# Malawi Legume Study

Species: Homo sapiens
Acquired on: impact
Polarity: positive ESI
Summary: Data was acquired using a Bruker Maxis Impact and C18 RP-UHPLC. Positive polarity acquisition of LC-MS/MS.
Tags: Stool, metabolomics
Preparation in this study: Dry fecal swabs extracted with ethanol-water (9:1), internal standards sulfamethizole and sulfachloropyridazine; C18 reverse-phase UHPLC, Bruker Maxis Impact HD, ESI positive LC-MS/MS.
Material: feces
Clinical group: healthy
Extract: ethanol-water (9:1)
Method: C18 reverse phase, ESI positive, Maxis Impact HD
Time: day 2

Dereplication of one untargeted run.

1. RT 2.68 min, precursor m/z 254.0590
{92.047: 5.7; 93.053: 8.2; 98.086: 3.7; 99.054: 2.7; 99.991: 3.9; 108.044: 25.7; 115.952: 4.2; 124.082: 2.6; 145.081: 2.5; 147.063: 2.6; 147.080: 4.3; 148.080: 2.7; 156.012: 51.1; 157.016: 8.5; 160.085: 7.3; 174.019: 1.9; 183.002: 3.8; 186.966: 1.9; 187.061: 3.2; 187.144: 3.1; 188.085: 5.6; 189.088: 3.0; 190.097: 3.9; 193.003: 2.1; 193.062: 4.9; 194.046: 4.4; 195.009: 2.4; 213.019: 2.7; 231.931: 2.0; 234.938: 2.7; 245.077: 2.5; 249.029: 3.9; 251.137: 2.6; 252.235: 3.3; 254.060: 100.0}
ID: Ion C10H12N3O3S+, likely [M+H]+ of C10H11N3O3S; structure open. Class: Benzene and substituted derivatives.
Peak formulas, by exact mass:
99.054 C4H7N2O+
108.044 C6H6NO+
156.012 C6H6NO2S+ (C4H6N2O lost)
190.097 C10H12N3O+ (O2S lost)
254.060 C10H12N3O3S+ (precursor)

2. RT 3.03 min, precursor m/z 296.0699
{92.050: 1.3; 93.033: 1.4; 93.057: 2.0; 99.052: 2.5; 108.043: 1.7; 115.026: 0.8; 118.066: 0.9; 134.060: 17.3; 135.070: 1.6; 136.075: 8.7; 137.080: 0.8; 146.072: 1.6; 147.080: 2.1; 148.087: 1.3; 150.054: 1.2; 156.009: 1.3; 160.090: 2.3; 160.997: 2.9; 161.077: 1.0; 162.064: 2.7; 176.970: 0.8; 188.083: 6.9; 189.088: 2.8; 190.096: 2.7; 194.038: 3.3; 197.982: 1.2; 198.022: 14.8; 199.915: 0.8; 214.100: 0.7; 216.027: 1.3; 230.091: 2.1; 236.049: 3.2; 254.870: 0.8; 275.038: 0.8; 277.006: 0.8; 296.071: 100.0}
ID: C12H13N3O4S, seen as [M+H]+. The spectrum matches Acetyl-sulfamethoxazole, CC(=O)Nc1ccc(S(=O)(=O)Nc2cc(C)on2)cc1 (MSI level 2).
Peak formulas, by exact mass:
92.050 C6H6N+
93.033 C6H5O+
93.057 C6H7N+•
118.066 C8H8N+
134.060 C8H8NO+
136.075 C8H10NO+
146.072 C8H8N3+
147.080 C10H11O+
148.087 C8H10N3+
150.054 C8H8NO2+
194.038 C8H8N3OS+
198.022 C8H8NO3S+ (C4H6N2O lost)
230.091 C12H12N3O2+ (H2O2S lost)
236.049 C10H10N3O2S+ (C2H4O2 lost)
296.071 C12H14N3O4S+ (precursor)

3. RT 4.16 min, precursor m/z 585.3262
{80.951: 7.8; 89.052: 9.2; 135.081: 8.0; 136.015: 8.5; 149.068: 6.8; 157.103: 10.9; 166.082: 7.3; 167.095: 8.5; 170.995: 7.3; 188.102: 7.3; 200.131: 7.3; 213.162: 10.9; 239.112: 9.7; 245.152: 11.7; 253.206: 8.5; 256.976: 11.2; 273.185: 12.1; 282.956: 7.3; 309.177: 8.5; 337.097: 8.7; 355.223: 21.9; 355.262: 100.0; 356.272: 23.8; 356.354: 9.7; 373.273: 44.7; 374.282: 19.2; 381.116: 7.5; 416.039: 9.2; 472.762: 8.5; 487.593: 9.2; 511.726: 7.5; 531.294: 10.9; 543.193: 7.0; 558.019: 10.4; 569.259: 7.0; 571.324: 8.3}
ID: The ion is C30H49O11+.
Peak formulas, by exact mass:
239.112 C9H19O7+
273.185 C18H25O2+
355.262 C24H35O2+
356.272 C24H36O2+•
373.273 C24H37O3+
374.282 C24H38O3+•
531.294 C30H43O8+ (3 H2O lost)
Ranked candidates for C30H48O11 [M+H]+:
0.15 Cholic acid glucuronide, CC(CCC(=O)O)C1CCC2C3C(O)CC4CC(OC5OC(C(=O)O)C(O)C(O)C5O)CCC4(C)C3CC(O)C12C
0.85 something else

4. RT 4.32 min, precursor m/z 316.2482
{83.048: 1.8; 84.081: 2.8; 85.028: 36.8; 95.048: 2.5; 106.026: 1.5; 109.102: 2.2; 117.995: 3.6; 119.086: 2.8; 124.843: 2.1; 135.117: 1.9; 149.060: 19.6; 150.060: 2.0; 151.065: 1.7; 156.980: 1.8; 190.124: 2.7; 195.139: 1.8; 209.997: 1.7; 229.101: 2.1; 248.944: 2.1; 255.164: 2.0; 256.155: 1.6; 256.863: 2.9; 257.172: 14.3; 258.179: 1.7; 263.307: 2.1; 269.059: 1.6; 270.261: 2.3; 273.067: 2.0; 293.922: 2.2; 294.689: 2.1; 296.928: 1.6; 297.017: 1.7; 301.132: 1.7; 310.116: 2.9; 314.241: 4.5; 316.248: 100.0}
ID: The ion is C17H34NO4+.
Peak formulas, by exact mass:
84.081 C5H10N+
85.028 C4H5O2+
119.086 C9H11+
135.117 C10H15+
149.060 C9H9O2+
316.248 C17H34NO4+ (precursor)

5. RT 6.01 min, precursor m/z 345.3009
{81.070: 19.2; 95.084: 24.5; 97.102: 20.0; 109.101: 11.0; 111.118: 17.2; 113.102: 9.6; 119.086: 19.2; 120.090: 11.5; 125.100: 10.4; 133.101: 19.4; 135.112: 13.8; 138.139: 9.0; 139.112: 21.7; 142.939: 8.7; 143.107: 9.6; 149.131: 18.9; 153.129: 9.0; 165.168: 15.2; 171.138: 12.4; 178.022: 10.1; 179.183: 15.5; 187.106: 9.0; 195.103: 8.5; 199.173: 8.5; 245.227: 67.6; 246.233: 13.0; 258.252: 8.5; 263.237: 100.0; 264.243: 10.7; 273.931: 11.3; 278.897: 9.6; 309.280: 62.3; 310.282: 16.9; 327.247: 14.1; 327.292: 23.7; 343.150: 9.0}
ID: The ion is C20H41O4+.
Peak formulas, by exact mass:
81.070 C6H9+
97.102 C7H13+
109.101 C8H13+
133.101 C10H13+
139.112 C9H15O+
143.107 C8H15O2+
171.138 C10H19O2+
245.227 C18H29+
263.237 C18H31O+ (C2H10O3 lost)
309.280 C20H37O2+ (2 H2O lost)
Ranked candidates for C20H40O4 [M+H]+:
0.05 ethyl 10,18-dihydroxyoctadecanoate, CCOC(=O)CCCCCCCCC(O)CCCCCCCCO
0.05 ethyl 9,18-dihydroxyoctadecanoate, CCOC(=O)CCCCCCCC(O)CCCCCCCCCO
0.90 something else

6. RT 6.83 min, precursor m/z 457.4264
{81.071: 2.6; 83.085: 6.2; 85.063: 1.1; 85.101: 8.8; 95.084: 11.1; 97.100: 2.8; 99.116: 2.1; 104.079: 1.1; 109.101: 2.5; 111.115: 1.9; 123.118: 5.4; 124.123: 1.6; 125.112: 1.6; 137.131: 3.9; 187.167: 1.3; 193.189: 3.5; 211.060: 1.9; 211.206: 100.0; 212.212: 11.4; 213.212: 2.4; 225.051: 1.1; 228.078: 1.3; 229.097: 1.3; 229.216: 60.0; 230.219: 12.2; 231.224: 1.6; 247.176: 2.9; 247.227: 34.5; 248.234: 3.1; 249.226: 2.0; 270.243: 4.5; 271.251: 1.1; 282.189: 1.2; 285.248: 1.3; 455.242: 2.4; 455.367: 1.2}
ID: The ion is C28H57O4+.
Peak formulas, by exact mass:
83.085 C6H11+
85.101 C6H13+
95.084 C7H11+
123.118 C9H15+
211.206 C14H27O+
229.216 C14H29O2+
247.227 C14H31O3+

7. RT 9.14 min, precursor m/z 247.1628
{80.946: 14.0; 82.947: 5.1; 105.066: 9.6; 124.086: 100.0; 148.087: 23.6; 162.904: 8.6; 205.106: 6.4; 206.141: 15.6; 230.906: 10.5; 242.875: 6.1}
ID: No confident match or formula.

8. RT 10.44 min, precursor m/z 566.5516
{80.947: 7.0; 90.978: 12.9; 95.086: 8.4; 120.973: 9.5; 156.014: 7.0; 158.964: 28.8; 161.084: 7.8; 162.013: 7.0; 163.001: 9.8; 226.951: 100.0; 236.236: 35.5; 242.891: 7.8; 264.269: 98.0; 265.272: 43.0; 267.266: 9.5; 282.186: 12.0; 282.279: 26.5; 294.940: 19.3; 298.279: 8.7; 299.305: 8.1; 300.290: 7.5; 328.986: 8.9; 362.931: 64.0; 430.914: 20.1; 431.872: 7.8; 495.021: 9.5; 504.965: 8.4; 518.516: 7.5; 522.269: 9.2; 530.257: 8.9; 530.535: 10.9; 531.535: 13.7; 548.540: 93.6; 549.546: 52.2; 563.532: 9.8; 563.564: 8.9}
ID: ceramide; Cer 36:1;O2; C36H71NO3; [M+H]+. Only the total of carbons and double bonds is known.
Peak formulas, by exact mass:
95.086 C7H11+
264.269 C18H34N+
282.279 C18H36NO+
300.290 C18H38NO2+
548.540 C36H70NO2+ (H2O lost)
